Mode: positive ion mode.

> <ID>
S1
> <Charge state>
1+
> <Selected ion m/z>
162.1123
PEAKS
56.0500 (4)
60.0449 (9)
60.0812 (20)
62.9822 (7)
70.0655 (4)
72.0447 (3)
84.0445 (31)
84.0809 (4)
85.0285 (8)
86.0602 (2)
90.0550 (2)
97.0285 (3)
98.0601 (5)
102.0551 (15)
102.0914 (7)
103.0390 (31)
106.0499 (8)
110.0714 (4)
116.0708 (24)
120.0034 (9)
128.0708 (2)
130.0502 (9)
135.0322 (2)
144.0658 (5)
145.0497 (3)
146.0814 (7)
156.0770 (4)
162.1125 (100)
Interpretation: Composition C7H16NO3+; not identified further. Estimated probability 1.00. tR 0.4 min.
Assigned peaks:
162.1125 C7H16NO3+ precursor
146.0814 C6H12NO3+ (loss of CH4)
128.0708 C6H10NO2+ (loss of CH6O)
116.0708 C5H10NO2+ (loss of C2H6O)
106.0499 C3H8NO3+ (loss of C4H8)
103.0390 C4H7O3+ (loss of C3H9N)
102.0914 C5H12NO+ (loss of C2H4O2)
102.0551 C4H8NO2+ (loss of C3H8O)
98.0601 C5H8NO+ (loss of C2H8O2)
90.0550 C3H8NO2+ (loss of C4H8O)
86.0602 C4H8NO+ (loss of C3H8O2)
85.0285 C4H5O2+ (loss of C3H11NO)
84.0809 C5H10N+ (loss of C2H6O3)
84.0445 C4H6NO+ (loss of C3H10O2)
72.0447 C3H6NO+ (loss of C4H10O2)
70.0655 C4H8N+ (loss of C3H8O3)
60.0812 C3H10N+ (loss of C4H6O3)
60.0449 C2H6NO+ (loss of C5H10O2)
56.0500 C3H6N+ (loss of C4H10O3)

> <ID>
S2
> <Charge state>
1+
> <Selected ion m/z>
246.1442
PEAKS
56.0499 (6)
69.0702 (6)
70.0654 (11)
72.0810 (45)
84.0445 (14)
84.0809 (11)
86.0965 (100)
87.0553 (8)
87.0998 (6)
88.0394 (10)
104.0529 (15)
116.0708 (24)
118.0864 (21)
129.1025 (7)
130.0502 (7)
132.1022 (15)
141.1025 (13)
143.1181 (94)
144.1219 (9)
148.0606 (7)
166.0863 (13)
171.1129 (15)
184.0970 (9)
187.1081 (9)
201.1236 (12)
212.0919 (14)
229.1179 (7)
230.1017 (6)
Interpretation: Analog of Gly-Ile (CCC(C)C(NC(=O)CN)C(=O)O); mass difference +57.0215, +C2H3NO. So [M+H]+ of C10H19N3O4. The link is tentative. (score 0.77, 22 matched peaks). tR 0.6 min.
Assigned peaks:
229.1179 C10H17N2O4+ (loss of NH3)
201.1236 C9H17N2O3+ (loss of CH3NO)
187.1081 C8H15N2O3+ (loss of C2H5NO)
171.1129 C8H15N2O2+ (loss of C2H5NO2)
143.1181 C7H15N2O+ (loss of C3H5NO3)
141.1025 C7H13N2O+ (loss of C3H7NO3)
132.1022 C6H14NO2+ (loss of C4H6N2O2)
130.0502 C5H8NO3+ (loss of C5H12N2O)
129.1025 C6H13N2O+ (loss of C4H7NO3)
118.0864 C5H12NO2+ (loss of C5H8N2O2)
116.0708 C5H10NO2+ (loss of C5H10N2O2)
88.0394 C3H6NO2+ (loss of C7H14N2O2)
86.0965 C5H12N+ (loss of C5H8N2O4)
84.0809 C5H10N+ (loss of C5H10N2O4)
84.0445 C4H6NO+ (loss of C6H14N2O3)
72.0810 C4H10N+ (loss of C6H10N2O4)
70.0654 C4H8N+ (loss of C6H12N2O4)
69.0702 C5H9+ (loss of C5H11N3O4)
56.0499 C3H6N+ (loss of C7H14N2O4)

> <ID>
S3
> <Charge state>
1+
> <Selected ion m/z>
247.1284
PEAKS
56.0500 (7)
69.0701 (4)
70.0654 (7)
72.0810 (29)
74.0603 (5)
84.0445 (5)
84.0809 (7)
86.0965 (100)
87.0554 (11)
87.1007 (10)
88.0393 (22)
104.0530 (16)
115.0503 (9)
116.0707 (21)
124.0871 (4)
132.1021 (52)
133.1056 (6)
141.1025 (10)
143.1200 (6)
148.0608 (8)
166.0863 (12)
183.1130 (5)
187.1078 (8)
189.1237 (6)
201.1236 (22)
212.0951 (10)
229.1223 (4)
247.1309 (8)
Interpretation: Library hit: aspartylleucine; C10H18N2O5; [M+H]+; CC(C)CC(NC(=O)C(N)CC(=O)O)C(=O)O. A positional isomer or stereoisomer could give the same spectrum. tR 0.8 min.
Assigned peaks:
247.1309 C10H19N2O5+ precursor
201.1236 C9H17N2O3+ (loss of CH2O2)
189.1237 C8H17N2O3+ (loss of C2H2O2)
187.1078 C8H15N2O3+ (loss of C2H4O2)
183.1130 C9H15N2O2+ (loss of CH2O2 + H2O)
166.0863 C9H12NO2+ (loss of CH7NO3)
141.1025 C7H13N2O+ (loss of C3H6O4)
132.1021 C6H14NO2+ (loss of C4H5NO3)
116.0707 C5H10NO2+ (loss of C5H9NO3)
115.0503 C4H7N2O2+ (loss of C6H12O3)
88.0393 C3H6NO2+ (loss of C7H13NO3)
87.0554 C3H7N2O+ (loss of C7H12O4)
86.0965 C5H12N+ (loss of C5H7NO5)
84.0809 C5H10N+ (loss of C5H9NO5)
84.0445 C4H6NO+ (loss of C6H13NO4)
74.0603 C3H8NO+ (loss of C7H11NO4)
72.0810 C4H10N+ (loss of C6H9NO5)
70.0654 C4H8N+ (loss of C6H11NO5)
69.0701 C5H9+ (loss of C5H10N2O5)
56.0500 C3H6N+ (loss of C7H13NO5)

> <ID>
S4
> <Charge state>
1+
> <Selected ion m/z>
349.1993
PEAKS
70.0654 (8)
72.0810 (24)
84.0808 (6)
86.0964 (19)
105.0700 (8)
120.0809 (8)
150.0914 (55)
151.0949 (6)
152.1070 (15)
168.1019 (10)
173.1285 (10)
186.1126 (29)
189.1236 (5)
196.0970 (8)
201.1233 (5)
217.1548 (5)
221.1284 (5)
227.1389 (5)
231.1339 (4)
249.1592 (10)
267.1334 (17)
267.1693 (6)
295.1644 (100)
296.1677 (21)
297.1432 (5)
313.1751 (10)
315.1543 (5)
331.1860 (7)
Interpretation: C15H29N2O7+; most likely C15H28N2O7 as [M+H]+. No structure assigned. Class: Carboxylic acids and derivatives. Estimated probability 0.93. tR 0.6 min.
Assigned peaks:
331.1860 C15H27N2O6+ (loss of H2O)
315.1543 C14H23N2O6+ (loss of CH6O)
313.1751 C15H25N2O5+ (loss of 2 H2O)
297.1432 C14H21N2O5+ (loss of CH8O2)
295.1644 C15H23N2O4+ (loss of 3 H2O)
267.1693 C14H23N2O3+ (loss of CH6O4)
267.1334 C13H19N2O4+ (loss of C2H10O3)
249.1592 C14H21N2O2+ (loss of CH8O5)
231.1339 C10H19N2O4+ (loss of C5H10O3)
227.1389 C11H19N2O3+ (loss of C4H10O4)
221.1284 C12H17N2O2+ (loss of C3H12O5)
217.1548 C10H21N2O3+ (loss of C5H8O4)
201.1233 C9H17N2O3+ (loss of C6H12O4)
189.1236 C8H17N2O3+ (loss of C7H12O4)
186.1126 C9H16NO3+ (loss of C6H13NO4)
173.1285 C8H17N2O2+ (loss of C7H12O5)
168.1019 C9H14NO2+ (loss of C6H15NO5)
152.1070 C9H14NO+ (loss of C6H15NO6)
150.0914 C9H12NO+ (loss of C6H17NO6)
120.0809 C8H10N+
105.0700 C8H9+
86.0964 C5H12N+
84.0808 C5H10N+
72.0810 C4H10N+
70.0654 C4H8N+

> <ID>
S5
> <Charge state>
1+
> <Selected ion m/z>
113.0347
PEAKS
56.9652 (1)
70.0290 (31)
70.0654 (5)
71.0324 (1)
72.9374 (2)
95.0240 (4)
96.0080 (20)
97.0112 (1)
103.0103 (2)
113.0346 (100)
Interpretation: Neutral formula C4H4N2O2 ([M+H]+); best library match Uracil, SMILES O=c1cc[nH]c(=O)[nH]1. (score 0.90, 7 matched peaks). tR 0.4 min.
Assigned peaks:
113.0346 C4H5N2O2+ precursor
96.0080 C4H2NO2+ (loss of NH3)
95.0240 C4H3N2O+ (loss of H2O)
70.0290 C3H4NO+ (loss of HNCO)

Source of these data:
Sample origin: Mus musculus
Acquired on: Q Exactive
Study design: Atherosclerosis-prone Ldlr knockout mice on a high-fat diet were exposed to intermittent hypoxia and hypercapnia (modelling obstructive sleep apnea) or air. Feces were collected longitudinally over 6 weeks to compare gut metabolome changes between exposed and control mice.
Material: feces
Genotype: Ldlr knockout
Health: obstructive sleep apnea model
Method: RPLC positive mode Q Exactive
Medium: high-fat diet
Time: age 14.5 weeks
Treatment: intermittent hypoxia and hypercapnia
Dataset: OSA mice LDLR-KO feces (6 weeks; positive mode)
